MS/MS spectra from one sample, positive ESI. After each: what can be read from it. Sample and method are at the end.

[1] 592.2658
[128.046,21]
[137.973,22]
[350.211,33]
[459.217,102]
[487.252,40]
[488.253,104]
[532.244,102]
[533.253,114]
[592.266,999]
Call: Unknown. Eluted at 899 s.

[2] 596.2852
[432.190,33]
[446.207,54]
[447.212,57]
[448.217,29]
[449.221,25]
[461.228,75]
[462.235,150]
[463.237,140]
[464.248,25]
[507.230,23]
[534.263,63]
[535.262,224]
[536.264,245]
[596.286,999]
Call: Unassigned. Eluted at 885 s.

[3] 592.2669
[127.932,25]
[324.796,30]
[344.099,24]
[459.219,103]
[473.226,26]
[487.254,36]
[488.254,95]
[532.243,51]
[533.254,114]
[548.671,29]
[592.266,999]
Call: No annotation. Eluted at 898 s.

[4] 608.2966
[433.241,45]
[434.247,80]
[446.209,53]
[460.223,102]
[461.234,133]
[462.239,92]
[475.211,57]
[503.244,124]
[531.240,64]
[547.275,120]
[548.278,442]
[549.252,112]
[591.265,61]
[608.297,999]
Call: No confident match or formula. Eluted at 916 s.

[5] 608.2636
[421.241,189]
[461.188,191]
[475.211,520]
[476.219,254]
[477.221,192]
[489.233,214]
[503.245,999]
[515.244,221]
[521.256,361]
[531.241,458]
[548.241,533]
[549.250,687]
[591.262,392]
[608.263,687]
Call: Not annotated. Eluted at 866 s.

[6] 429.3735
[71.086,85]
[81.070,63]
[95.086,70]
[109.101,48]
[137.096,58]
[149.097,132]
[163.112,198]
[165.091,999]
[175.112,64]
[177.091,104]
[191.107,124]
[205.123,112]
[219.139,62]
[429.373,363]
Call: Composition C29H49O2+; not identified further. Likely class: Prenol lipids. Estimated probability 0.98. Eluted at 856 s.

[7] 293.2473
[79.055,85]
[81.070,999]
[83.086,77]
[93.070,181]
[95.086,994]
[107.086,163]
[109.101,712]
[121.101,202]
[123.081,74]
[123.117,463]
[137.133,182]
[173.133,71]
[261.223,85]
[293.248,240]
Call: C19H33O2+; most likely C19H32O2 as [M+H]+. No structure assigned. Likely class: Fatty Acyls. Estimated probability 0.91. Eluted at 865 s.

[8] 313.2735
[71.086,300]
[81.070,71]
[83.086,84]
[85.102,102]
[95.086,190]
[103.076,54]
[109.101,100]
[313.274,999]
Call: Assigned ions: 95.086 C7H11+, 71.086 C5H11+. Composition C19H37O3+; not identified further. Likely class: Glycerolipids. Estimated probability 1.00. Eluted at 928 s.

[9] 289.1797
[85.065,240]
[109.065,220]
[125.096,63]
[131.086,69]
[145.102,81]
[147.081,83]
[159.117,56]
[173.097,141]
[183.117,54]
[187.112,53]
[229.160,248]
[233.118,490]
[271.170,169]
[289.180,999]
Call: Composition C18H25O3+; not identified further. Estimated probability 0.99. Eluted at 887 s.

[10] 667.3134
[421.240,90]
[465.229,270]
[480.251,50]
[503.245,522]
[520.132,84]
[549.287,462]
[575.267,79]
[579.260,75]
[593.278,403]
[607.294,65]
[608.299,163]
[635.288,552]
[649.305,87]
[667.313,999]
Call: Main product ions: 635.288 C37H39N4O6+, 593.278 C35H37N4O5+. C38H43N4O7+; most likely C38H42N4O7 as [M+H]+. No structure assigned. Likely class: Tetrapyrroles and derivatives. Estimated probability 0.93. Eluted at 925 s.
Structure candidates for C38H42N4O7 [M+H]+, most likely first: COC(=O)CCC1=C(C)c2cc3[nH]c(cc4nc(cc5[nH]c(cc1n2)c(C)c5CCC(=O)OC)C(CCC(=O)OC)=C4C)c(C)c3C(C)=O 27%; C=Cc1c2[nH]c(c1C)C=C1N=C(C(=C(O)C(=O)OC)C3=NC(=CC4=NC(=C2)C(C)=C4CC)C(C)=C3C(=O)OC)C(CCC(=O)OCC)C1C 13%; CCC1=C(C)C2=NC1=CC1=C(C)C3=C(O)C(C)(C(=O)OC)C(=C4NC(=CC5=NC(=C2)C(CC(=O)OC)=C5C)C(C)C4CCC(=O)OC)C3=N1 7%; C=Cc1c(C)c2cc3nc(c4c5nc(cc6[nH]c(cc1[nH]2)c(C)c6CC)C(C)=C5C(=O)OC4(O)C(=O)OCC)C(CCC(=O)OCC)C3C 4%; COC(=O)CCC1=C(C)C2=NC1=Cc1[nH]c(c(=C(C)O)c1C)=CC1=NC(=CC3=NC(=C2)C(C)=C3CCC(=O)OC)C(CCC(=O)OC)=C1C 4%; other 45%

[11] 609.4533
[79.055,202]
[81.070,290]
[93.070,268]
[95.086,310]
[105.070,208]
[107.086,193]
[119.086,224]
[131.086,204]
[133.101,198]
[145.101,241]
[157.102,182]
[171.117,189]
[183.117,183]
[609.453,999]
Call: Composition C39H61O5+; not identified further. Estimated probability 0.95. Eluted at 836 s.

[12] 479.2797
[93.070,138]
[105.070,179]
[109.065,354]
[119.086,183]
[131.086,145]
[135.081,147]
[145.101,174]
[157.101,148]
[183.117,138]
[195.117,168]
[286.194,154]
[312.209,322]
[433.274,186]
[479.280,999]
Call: Composition C30H39O5+; not identified further. Estimated probability 0.98. Eluted at 885 s.

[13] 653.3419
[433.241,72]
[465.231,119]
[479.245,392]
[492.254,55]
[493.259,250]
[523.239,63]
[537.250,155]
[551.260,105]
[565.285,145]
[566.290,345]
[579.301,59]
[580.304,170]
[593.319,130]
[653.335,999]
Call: Not annotated. Eluted at 880 s.

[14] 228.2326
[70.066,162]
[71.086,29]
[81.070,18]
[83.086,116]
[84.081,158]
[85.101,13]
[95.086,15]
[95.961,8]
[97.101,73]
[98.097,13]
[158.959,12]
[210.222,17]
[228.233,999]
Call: Fragments: 84.081 C5H10N+, 70.066 C4H8N+. C14H30NO+; most likely C14H29NO as [M+H]+. No structure assigned. Estimated probability 0.97. Eluted at 857 s.
Structure candidates for C14H29NO [M+H]+, most likely first: N-tetradecylidenehydroxylamine, CCCCCCCCCCCCCC=NO 15%; other 85%

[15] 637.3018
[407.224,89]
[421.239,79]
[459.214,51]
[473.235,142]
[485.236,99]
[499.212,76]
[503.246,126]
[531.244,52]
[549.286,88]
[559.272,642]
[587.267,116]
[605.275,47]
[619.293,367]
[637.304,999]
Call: C37H41N4O6+; most likely C37H40N4O6 as [M+H]+. No structure assigned. Likely class: Tetrapyrroles and derivatives. Estimated probability 0.94. Eluted at 902 s.

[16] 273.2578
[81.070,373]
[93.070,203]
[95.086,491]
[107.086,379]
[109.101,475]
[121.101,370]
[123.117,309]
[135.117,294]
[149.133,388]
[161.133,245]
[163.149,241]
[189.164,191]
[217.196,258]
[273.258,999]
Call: Fragments: 149.133 C11H17+, 109.101 C8H13+, 107.086 C8H11+, 95.086 C7H11+. Composition C20H33+; not identified further. Estimated probability 1.00. Eluted at 852 s.

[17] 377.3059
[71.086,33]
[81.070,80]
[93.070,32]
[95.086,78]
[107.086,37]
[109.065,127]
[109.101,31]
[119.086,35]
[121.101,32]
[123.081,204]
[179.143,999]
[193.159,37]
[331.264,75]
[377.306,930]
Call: Fragment formulas: 179.143 C12H19O+, 123.081 C8H11O+, 109.065 C7H9O+. Composition C24H41O3+; not identified further. Likely class: Fatty Acyls. Estimated probability 0.99. Eluted at 850 s.

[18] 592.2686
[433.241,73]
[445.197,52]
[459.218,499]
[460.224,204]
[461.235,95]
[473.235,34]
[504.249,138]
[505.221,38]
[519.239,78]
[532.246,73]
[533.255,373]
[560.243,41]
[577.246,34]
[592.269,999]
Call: Not annotated. Eluted at 881 s.

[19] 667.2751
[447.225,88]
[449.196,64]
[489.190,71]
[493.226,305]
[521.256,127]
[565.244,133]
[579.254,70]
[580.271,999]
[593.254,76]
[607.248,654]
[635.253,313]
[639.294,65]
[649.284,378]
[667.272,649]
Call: No confident match or formula. Eluted at 864 s.

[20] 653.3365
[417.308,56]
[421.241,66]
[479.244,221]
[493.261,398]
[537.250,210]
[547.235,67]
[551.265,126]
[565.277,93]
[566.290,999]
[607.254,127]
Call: Unassigned. Eluted at 882 s.

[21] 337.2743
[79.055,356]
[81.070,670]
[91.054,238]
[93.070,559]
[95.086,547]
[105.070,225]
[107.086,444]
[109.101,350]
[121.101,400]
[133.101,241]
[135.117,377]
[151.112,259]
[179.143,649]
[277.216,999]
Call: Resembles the [M+H]+ spectrum of FA 18:3;O (m/z 295.2268); the precursor differs by +C3H6. So [M+H]+ of C21H36O3. Reads as C3H6 more (longer chain). The link is tentative. Eluted at 839 s.

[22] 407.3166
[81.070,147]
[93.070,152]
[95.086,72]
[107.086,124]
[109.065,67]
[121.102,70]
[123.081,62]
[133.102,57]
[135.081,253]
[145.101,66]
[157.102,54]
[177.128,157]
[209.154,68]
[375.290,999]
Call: Assigned ions: 375.290 C24H39O3+, 177.128 C12H17O+, 135.081 C9H11O+, 93.070 C7H9+. Composition C25H43O4+; not identified further. Estimated probability 0.97. Eluted at 873 s.

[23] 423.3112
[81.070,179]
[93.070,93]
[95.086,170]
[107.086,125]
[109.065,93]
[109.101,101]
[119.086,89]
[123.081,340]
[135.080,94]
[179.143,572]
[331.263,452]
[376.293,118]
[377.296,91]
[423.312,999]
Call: Composition C25H43O5+; not identified further. Estimated probability 0.97. Eluted at 846 s.

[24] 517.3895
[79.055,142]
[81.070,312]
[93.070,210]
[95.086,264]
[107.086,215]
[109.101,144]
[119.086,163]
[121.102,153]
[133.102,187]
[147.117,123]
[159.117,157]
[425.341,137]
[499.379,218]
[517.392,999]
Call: Assigned ions: 95.086 C7H11+, 81.070 C6H9+. Composition C32H53O5+; not identified further. Estimated probability 0.98. Eluted at 849 s.

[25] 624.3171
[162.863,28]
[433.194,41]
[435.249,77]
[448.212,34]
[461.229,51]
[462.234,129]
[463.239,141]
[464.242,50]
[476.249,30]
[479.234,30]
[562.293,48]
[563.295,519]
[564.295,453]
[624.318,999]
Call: Unknown. Eluted at 925 s.

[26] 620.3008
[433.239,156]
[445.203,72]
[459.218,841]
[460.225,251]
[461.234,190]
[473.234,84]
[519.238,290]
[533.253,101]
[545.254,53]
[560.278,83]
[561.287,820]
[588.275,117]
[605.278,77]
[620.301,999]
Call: Unknown. Eluted at 911 s.

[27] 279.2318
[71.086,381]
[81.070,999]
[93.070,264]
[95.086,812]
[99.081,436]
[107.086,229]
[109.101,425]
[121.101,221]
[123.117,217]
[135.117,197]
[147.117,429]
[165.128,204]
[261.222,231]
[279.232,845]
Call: Assigned ions: 99.081 C6H11O+, 95.086 C7H11+, 81.070 C6H9+. Composition C18H31O2+; not identified further. Estimated probability 1.00. Eluted at 847 s.

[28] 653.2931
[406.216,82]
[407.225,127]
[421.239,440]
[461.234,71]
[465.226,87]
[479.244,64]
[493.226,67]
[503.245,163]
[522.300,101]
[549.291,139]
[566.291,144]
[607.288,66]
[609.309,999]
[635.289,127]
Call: No confident match or formula. Eluted at 889 s.

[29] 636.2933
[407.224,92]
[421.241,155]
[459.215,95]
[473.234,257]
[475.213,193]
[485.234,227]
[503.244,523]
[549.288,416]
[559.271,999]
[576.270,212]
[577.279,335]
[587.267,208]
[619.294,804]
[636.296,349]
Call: No annotation. Eluted at 901 s.

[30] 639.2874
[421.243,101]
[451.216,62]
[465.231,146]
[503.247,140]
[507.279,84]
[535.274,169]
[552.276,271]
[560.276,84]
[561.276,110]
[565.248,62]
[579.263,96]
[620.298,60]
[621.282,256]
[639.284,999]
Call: Unassigned. Eluted at 895 s.

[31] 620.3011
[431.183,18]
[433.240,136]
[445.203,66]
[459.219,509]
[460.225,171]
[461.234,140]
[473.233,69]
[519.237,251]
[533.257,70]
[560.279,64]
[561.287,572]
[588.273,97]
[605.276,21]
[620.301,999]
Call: No annotation. Eluted at 921 s.

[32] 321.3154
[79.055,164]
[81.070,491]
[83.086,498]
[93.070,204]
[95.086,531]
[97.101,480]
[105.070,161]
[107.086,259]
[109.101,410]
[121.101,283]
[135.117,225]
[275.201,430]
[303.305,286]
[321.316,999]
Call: Assigned ions: 303.305 C22H39+, 109.101 C8H13+, 97.101 C7H13+, 95.086 C7H11+, 83.086 C6H11+, 81.070 C6H9+. Composition C22H41O+; not identified further. Estimated probability 1.00. Eluted at 860 s.

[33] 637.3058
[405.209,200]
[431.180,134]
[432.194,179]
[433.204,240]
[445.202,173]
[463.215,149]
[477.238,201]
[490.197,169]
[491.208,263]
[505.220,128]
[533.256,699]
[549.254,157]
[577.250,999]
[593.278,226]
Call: No annotation. Eluted at 837 s.

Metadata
Species named by the depositors: Solanum lycopersicum
Instrument: Q Exactive
Material: soil
Extract: methanol-water (1:1)
Method: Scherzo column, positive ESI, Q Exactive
Dataset: Tomato Endophyte Positive Mode
Tags: Tomato, Endophyte
MassIVE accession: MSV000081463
